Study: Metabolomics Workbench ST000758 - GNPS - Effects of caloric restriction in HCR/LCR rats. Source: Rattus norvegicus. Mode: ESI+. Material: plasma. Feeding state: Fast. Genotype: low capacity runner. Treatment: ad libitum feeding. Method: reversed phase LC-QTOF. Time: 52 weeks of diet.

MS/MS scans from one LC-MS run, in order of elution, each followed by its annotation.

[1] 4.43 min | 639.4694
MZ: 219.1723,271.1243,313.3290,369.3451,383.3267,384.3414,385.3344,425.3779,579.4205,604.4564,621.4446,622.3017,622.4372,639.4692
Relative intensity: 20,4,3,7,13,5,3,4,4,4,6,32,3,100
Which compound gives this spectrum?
Not annotated.

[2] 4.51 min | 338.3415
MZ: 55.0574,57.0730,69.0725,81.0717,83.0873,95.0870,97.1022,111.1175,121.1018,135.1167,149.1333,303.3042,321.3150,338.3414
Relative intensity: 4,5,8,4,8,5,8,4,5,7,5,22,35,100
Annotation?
The ion is C22H44NO+. Likely class: Fatty Acyls.
Annotated peaks: 97.1022 C7H13+; 111.1175 C8H15+; 121.1018 C9H13+; 135.1167 C10H15+; 149.1333 C11H17+; 303.3042 C22H39+ loss of H2O + NH3; 321.3150 C22H41O+ loss of NH3; 338.3414 precursor

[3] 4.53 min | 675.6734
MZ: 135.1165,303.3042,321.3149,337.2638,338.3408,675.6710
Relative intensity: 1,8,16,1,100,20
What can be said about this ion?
The ion is C44H87N2O2+. Likely class: Fatty Acyls.
Annotated peaks: 303.3042 C22H39+; 321.3149 C22H41O+; 338.3408 C22H44NO+; 675.6710 precursor

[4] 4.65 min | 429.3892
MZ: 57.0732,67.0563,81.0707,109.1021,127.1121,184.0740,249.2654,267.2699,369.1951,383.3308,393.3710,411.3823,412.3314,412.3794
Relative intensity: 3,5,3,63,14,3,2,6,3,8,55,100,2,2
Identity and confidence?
Likely formula C26H52O4 ([M+H]+, ion C26H53O4+). Likely class: Fatty Acyls.
Annotated peaks: 109.1021 C8H13+; 127.1121 C8H15O+; 267.2699 C18H35O+; 393.3710 C26H49O2+ loss of 2 H2O; 411.3823 C26H51O3+ loss of H2O

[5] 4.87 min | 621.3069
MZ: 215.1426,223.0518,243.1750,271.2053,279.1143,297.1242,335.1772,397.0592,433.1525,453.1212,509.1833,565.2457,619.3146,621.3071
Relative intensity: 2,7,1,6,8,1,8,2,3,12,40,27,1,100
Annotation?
Likely formula C33H50O7P2 ([M+H]+, ion C33H51O7P2+). Likely class: Benzene and substituted derivatives.
Annotated peaks: 215.1426 C15H19O+; 223.0518 C11H12O3P+; 271.2053 C19H27O+; 279.1143 C15H20O3P+; 397.0592 C17H19O7P2+; 433.1525 C19H31O7P2+; 453.1212 C21H27O7P2+; 509.1833 C25H35O7P2+; 565.2457 C29H43O7P2+ loss of C4H8; 621.3071 precursor
Ranked candidates for C33H50O7P2 [M+H]+: CC(C)(C)c1ccc(OP2OCC3(CO2)COP(=O)(Oc2ccc(C(C)(C)C)cc2C(C)(C)C)OC3)c(C(C)(C)C)c1 (0.30); CC(C)(C)c1ccc(OP2(=O)OCC3(CO2)COP(=O)(c2ccc(C(C)(C)C)cc2C(C)(C)C)OC3)c(C(C)(C)C)c1 (in silico) (0.04); not listed (0.66)

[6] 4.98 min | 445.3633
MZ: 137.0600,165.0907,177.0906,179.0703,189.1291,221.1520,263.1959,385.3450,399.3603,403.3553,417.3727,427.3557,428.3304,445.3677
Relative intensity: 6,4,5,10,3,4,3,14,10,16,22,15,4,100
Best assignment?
The ion is C29H49O3+. Likely class: Prenol lipids.
Annotated peaks: 137.0600 C8H9O2+; 165.0907 C10H13O2+; 177.0906 C11H13O2+; 179.0703 C10H11O3+; 221.1520 C14H21O2+; 385.3450 C27H45O+ loss of C2H4O2; 399.3603 C28H47O+ loss of CH2O2; 403.3553 C27H47O2+ loss of C2H2O; 417.3727 C28H49O2+ loss of CO; 427.3557 C29H47O2+ loss of H2O; 445.3677 precursor
Ranked candidates for C29H48O3 [M+H]+: CC(=O)Oc1cc(C)c2c(c1)CCC(C)(CCCC(C)CCCC(C)CCCC(C)C)O2 (0.17); CC(=CCC1=C(C)C(=O)C2(C)OC2(C)C1=O)CCCC(C)CCCC(C)CCCC(C)C (0.05); Cc1c(C)c2c(c(C)c1O)CC(=O)C(C)(CCCC(C)CCCC(C)CCCC(C)C)O2 (0.03); not listed (0.75)

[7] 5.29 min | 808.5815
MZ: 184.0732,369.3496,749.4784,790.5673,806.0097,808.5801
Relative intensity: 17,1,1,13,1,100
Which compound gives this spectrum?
Level 3: PC 38:5 | C46H82NO8P | [M+H]+.
Annotated peaks: 184.0732 C5H15NO4P+; 369.3496 C27H45+; 808.5801 precursor

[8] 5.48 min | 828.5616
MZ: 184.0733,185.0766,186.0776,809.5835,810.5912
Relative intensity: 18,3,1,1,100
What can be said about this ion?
No annotation.
